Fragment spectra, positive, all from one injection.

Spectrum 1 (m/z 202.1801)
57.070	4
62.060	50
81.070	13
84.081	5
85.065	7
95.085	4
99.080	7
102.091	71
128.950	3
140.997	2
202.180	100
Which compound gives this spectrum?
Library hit: 4-Hydroxy-1-(2-hydroxyethyl)-2,2,6,6-tetramethylpiperidine; C11H23NO2; [M+H]+; C1(O)CC(C)(C)N(CCO)C(C)(C)C1. Retention 1.1 min.
Peak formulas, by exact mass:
  57.070: C4H9+ loss of C7H15NO2
  62.060: C2H8NO+ loss of C9H16O
  81.070: C6H9+ loss of C5H15NO2
  84.081: C5H10N+ tetrahydropyridinium (piperidine type)
  85.065: C5H9O+ loss of C6H15NO
  95.085: C7H11+ loss of C4H13NO2
  102.091: C5H12NO+ loss of C6H12O
  202.180: C11H24NO2+ (precursor)

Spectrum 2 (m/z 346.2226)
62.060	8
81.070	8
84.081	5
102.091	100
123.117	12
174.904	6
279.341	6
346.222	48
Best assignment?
Likely formula C17H31NO6 ([M+H]+, ion C17H32NO6+). Estimated probability 0.98. Retention 3.3 min.
Structure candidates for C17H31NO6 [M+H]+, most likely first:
  CC1(C)CC(OC(=O)CCC(=O)OCCO)CC(C)(C)N1CCO (in silico), p=0.16
  CC1(C)CC(OCCOC(=O)CCC(=O)O)CC(C)(C)N1CCO (in silico), p=0.05
  something else, p=0.79
Peak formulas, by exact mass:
  62.060: C2H8NO+
  81.070: C6H9+
  84.081: C5H10N+
  102.091: C5H12NO+
  123.117: C9H15+
  346.222: C17H32NO6+ (precursor)

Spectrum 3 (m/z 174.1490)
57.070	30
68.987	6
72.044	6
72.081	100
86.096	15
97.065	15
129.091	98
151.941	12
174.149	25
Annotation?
Likely formula C9H19NO2 ([M+H]+, ion C9H20NO2+). Estimated probability 0.94. Retention 3.5 min.
Structure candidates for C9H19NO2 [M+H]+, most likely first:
  2-(dimethylamino)ethyl 3-methylbutanoate, CC(C)CC(=O)OCCN(C)C, p=0.09
  2-(dimethylamino)ethyl 2-methylbutanoate, CCC(C)C(=O)OCCN(C)C, p=0.05
  2-(ethylamino)ethyl 3-methylbutanoate, CCNCCOC(=O)CC(C)C, p=0.04
  1-(dimethylamino)ethyl pentanoate, CCCCC(=O)OC(C)N(C)C, p=0.04
  something else, p=0.78
Peak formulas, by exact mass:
  57.070: C4H9+ loss of C5H11NO2
  72.044: C3H6NO+ loss of C6H14O
  72.081: C4H10N+ loss of C5H10O2
  86.096: C5H12N+ loss of C4H8O2
  97.065: C6H9O+ loss of C3H11NO
  129.091: C7H13O2+ loss of C2H7N
  174.149: C9H20NO2+ (precursor)

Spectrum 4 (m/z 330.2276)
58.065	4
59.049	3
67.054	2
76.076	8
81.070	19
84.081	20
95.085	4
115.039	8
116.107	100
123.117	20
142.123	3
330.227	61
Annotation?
Likely formula C17H31NO5 ([M+H]+, ion C17H32NO5+). Estimated probability 0.96. Retention 4.0 min.
Structure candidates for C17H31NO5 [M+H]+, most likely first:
  COCCN1C(C)(C)CC(OC(=O)CCCC(=O)O)CC1(C)C (in silico), p=0.09
  COCCN1C(C)(C)CC(OC(=O)CCC(=O)OC)CC1(C)C (in silico), p=0.06
  something else, p=0.85
Peak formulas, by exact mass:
  76.076: C3H10NO+
  81.070: C6H9+
  84.081: C5H10N+
  115.039: C5H7O3+
  116.107: C6H14NO+
  123.117: C9H15+
  330.227: C17H32NO5+ (precursor)

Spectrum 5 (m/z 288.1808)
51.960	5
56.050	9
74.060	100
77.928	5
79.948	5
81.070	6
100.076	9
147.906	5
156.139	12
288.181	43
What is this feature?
Likely formula C14H25NO5 ([M+H]+, ion C14H26NO5+). Estimated probability 0.96. Retention 4.2 min.
Structure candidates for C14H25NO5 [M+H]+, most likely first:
  COC(=O)CCC(=O)OC1CC(C)(C)N(O)C(C)(C)C1, p=0.16
  CC1(C)CC(OC(=O)CCCC(=O)O)CC(C)(C)N1O (in silico), p=0.11
  CC(CC(=O)O)C(=O)OC1CC(C)(C)N(O)C(C)(C)C1, p=0.04
  something else, p=0.69
Peak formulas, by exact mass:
  56.050: C3H6N+
  74.060: C3H8NO+
  81.070: C6H9+
  100.076: C5H10NO+ loss of C9H16O4
  156.139: C9H18NO+ loss of C5H8O4
  288.181: C14H26NO5+ (precursor)

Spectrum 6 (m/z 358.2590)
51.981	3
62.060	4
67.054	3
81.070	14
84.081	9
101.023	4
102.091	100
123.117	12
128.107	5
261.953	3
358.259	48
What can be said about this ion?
Best ion formula, uncertain: C19H36NO5+. Estimated probability 0.61. Retention 4.9 min.
Structure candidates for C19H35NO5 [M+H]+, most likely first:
  CCCCOC(=O)CCC(=O)OC1CC(C)(C)N(CCO)C(C)(C)C1 (in silico), p=0.12
  something else, p=0.88
Peak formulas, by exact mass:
  81.070: C6H9+
  84.081: C5H10N+
  101.023: C4H5O3+
  102.091: C5H12NO+
  123.117: C9H15+
  128.107: C7H14NO+
  358.259: C19H36NO5+ (precursor)

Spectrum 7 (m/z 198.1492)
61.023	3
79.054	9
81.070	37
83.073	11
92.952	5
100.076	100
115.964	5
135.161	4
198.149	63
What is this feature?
Composition C11H20NO2+; not identified further. Estimated probability 0.99. Retention 5.1 min.
Peak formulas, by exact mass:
  79.054: C6H7+ loss of C5H13NO2
  81.070: C6H9+ loss of C5H11NO2
  100.076: C5H10NO+ loss of C6H10O
  198.149: C11H20NO2+ (precursor)

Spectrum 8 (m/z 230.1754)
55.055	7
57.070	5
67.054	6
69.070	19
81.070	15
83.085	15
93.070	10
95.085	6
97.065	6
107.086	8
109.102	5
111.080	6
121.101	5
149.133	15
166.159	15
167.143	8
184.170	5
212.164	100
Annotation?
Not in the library, but it fragments like a known compound (CCCC(C)CC(CN)CC(=O)O) offset by +42.0106 = +C2H2O. Likely C12H23NO3, observed as [M+H]+. Treat the relationship as a lead only. Retention 5.2 min.
Peak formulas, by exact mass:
  55.055: C4H7+ loss of C8H17NO3
  57.070: C4H9+ loss of C8H15NO3
  67.054: C5H7+ loss of C7H17NO3
  69.070: C5H9+ loss of C7H15NO3
  81.070: C6H9+ loss of C6H15NO3
  83.085: C6H11+ loss of C6H13NO3
  93.070: C7H9+ loss of C5H15NO3
  95.085: C7H11+ loss of C5H13NO3
  97.065: C6H9O+ loss of C6H15NO2
  107.086: C8H11+ loss of C4H13NO3
  109.102: C8H13+ loss of C4H11NO3
  111.080: C7H11O+ loss of C5H13NO2
  167.143: C11H19O+ loss of CH5NO2
  212.164: C12H22NO2+ loss of H2O

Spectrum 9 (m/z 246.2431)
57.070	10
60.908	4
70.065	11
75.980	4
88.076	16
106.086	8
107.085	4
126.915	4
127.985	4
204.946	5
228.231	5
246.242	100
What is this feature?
Composition C14H32NO2+; not identified further. Estimated probability 1.00. Retention 5.6 min.
Peak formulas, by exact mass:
  57.070: C4H9+ loss of C10H23NO2
  107.085: C8H11+ loss of C6H21NO2
  228.231: C14H30NO+ loss of H2O
  246.242: C14H32NO2+ (precursor)

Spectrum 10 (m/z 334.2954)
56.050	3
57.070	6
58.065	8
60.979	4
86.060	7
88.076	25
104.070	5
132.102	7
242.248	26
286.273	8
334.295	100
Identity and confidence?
Composition C18H40NO4+; not identified further. Likely class: Organonitrogen compounds. Estimated probability 0.97. Retention 6.1 min.
Peak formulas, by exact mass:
  56.050: C3H6N+
  57.070: C4H9+
  58.065: C3H8N+
  86.060: C4H8NO+
  88.076: C4H10NO+
  104.070: C4H10NO2+
  132.102: C6H14NO2+
  242.248: C15H32NO+ loss of C3H8O3
  286.273: C17H36NO2+ loss of CH4O2
  334.295: C18H40NO4+ (precursor)

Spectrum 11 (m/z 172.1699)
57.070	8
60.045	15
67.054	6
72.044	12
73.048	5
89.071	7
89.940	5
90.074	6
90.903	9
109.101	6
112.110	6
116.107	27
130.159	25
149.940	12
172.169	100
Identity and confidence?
Likely formula C10H21NO ([M+H]+, ion C10H22NO+). Likely class: Carboxylic acids and derivatives. Estimated probability 0.96. Retention 6.2 min.
Structure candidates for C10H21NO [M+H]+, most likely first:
  N,N-Dibutylacetamide, CCCCN(CCCC)C(C)=O, p=0.50
  something else, p=0.50
Peak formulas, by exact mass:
  57.070: C4H9+ loss of C6H13NO
  60.045: C2H6NO+ loss of C8H16
  67.054: C5H7+ loss of C5H15NO
  72.044: C3H6NO+ loss of C7H16
  109.101: C8H13+ loss of C2H9NO
  116.107: C6H14NO+ loss of C4H8
  130.159: C8H20N+ loss of C2H2O
  172.169: C10H22NO+ (precursor)

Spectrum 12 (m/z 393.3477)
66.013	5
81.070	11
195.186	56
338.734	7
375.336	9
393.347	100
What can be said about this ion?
Likely formula C24H44N2O2 ([M+H]+, ion C24H45N2O2+). Estimated probability 0.77. Retention 6.3 min.
Structure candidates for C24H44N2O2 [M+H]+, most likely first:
  OC1CCCCC1N1CCC(CCC2CCN(C3CCCCC3O)CC2)CC1, p=0.44
  something else, p=0.56
Peak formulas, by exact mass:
  81.070: C6H9+
  195.186: C12H23N2+ loss of C12H22O2
  375.336: C24H43N2O+ loss of H2O
  393.347: C24H45N2O2+ (precursor)

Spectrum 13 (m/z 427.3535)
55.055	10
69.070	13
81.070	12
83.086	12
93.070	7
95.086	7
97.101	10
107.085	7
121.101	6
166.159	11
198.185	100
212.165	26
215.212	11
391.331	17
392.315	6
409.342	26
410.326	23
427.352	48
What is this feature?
Likely formula C24H46N2O4 ([M+H]+, ion C24H47N2O4+). Likely class: Fatty Acyls. Estimated probability 0.98. Retention 6.4 min.
Structure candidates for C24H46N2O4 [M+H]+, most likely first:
  NC(=O)CCCCCCCCCCCNC(=O)CCCCCCCCCCC(=O)O (in silico), p=0.21
  something else, p=0.79
Peak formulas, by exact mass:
  55.055: C4H7+
  69.070: C5H9+
  81.070: C6H9+
  83.086: C6H11+
  93.070: C7H9+
  95.086: C7H11+
  97.101: C7H13+
  107.085: C8H11+
  121.101: C9H13+
  166.159: C11H20N+
  198.185: C12H24NO+
  212.165: C12H22NO2+
  215.212: C12H27N2O+
  391.331: C24H43N2O2+ loss of 2 H2O
  392.315: C24H42NO3+ loss of H2O + NH3
  409.342: C24H45N2O3+ loss of H2O
  410.326: C24H44NO4+ loss of NH3
  427.352: C24H47N2O4+ (precursor)

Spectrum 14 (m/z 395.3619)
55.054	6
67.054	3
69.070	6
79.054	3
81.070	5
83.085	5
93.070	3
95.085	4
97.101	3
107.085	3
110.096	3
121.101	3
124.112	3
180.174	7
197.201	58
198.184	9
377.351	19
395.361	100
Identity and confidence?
Best ion formula, uncertain: C24H47N2O2+. Estimated probability 0.78. Retention 6.8 min.
Peak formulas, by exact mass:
  55.054: C4H7+
  67.054: C5H7+
  69.070: C5H9+
  79.054: C6H7+
  81.070: C6H9+
  83.085: C6H11+
  93.070: C7H9+
  95.085: C7H11+
  97.101: C7H13+
  107.085: C8H11+
  110.096: C7H12N+
  121.101: C9H13+
  124.112: C8H14N+
  180.174: C12H22N+
  197.201: C12H25N2+ loss of C12H22O2
  198.184: C12H24NO+ loss of C12H23NO
  377.351: C24H45N2O+ loss of H2O
  395.361: C24H47N2O2+ (precursor)

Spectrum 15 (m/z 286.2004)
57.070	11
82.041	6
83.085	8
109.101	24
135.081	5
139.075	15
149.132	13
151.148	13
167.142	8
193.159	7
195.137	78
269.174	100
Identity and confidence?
Composition C15H28NO4+; not identified further. Estimated probability 1.00. Retention 6.9 min.
Peak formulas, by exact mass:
  57.070: C4H9+
  83.085: C6H11+
  109.101: C8H13+ loss of C7H15NO4
  135.081: C9H11O+ loss of C6H17NO3
  139.075: C8H11O2+ loss of C7H17NO2
  149.132: C11H17+ loss of C4H11NO4
  151.148: C11H19+ loss of C4H9NO4
  167.142: C11H19O+ loss of C4H9NO3
  193.159: C13H21O+ loss of C2H7NO3
  195.137: C12H19O2+ loss of C3H9NO2
  269.174: C15H25O4+ loss of NH3

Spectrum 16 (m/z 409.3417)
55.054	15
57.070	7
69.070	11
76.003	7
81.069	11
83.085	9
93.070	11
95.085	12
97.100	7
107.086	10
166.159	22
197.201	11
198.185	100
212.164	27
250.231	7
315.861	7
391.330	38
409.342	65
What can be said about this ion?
Composition C24H45N2O3+; not identified further. Estimated probability 0.99. Retention 7.1 min.
Peak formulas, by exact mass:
  55.054: C4H7+
  57.070: C4H9+
  69.070: C5H9+
  76.003: CH2NO3+
  81.069: C6H9+
  83.085: C6H11+
  93.070: C7H9+
  95.085: C7H11+
  97.100: C7H13+
  107.086: C8H11+
  166.159: C11H20N+
  197.201: C12H25N2+
  198.185: C12H24NO+
  212.164: C12H22NO2+ loss of C12H23NO
  391.330: C24H43N2O2+ loss of H2O
  409.342: C24H45N2O3+ (precursor)

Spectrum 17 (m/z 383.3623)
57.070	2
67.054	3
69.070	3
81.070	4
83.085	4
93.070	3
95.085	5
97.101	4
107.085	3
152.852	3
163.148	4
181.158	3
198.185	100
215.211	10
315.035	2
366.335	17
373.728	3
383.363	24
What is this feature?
Likely formula C23H46N2O2 ([M+H]+, ion C23H47N2O2+). Likely class: Fatty Acyls. Estimated probability 0.98. Retention 7.8 min.
Structure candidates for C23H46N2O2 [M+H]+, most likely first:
  CCCCCCCCCCC(=O)NCCCCCCCCCCCC(N)=O (in silico), p=0.16
  something else, p=0.84
Peak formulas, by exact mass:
  83.085: C6H11+
  95.085: C7H11+
  97.101: C7H13+
  198.185: C12H24NO+ loss of C11H23NO
  215.211: C12H27N2O+ loss of C11H20O
  366.335: C23H44NO2+ loss of NH3
  383.363: C23H47N2O2+ (precursor)

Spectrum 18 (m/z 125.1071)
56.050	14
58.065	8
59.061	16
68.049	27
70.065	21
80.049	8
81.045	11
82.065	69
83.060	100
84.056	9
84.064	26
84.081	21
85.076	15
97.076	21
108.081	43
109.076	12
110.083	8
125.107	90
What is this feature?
Composition C7H13N2+; not identified further. Estimated probability 0.99. Retention 9.8 min.
Peak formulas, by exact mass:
  56.050: C3H6N+ loss of C4H7N
  58.065: C3H8N+ loss of C4H5N
  59.061: C2H7N2+ loss of C5H6
  68.049: C4H6N+ loss of C3H7N
  70.065: C4H8N+ loss of C3H5N
  80.049: C5H6N+ loss of C2H7N
  81.045: C4H5N2+ loss of C3H8
  82.065: C5H8N+ loss of C2H5N
  83.060: C4H7N2+ loss of C3H6
  84.081: C5H10N+ loss of C2H3N
  85.076: C4H9N2+ loss of C3H4
  97.076: C5H9N2+ loss of C2H4
  108.081: C7H10N+ loss of NH3
  109.076: C6H9N2+ loss of CH4
  125.107: C7H13N2+ (precursor)

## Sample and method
MS platform: Q Exactive
Study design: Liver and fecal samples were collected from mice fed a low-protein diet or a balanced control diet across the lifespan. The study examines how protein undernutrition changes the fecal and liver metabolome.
Run type: blank
Data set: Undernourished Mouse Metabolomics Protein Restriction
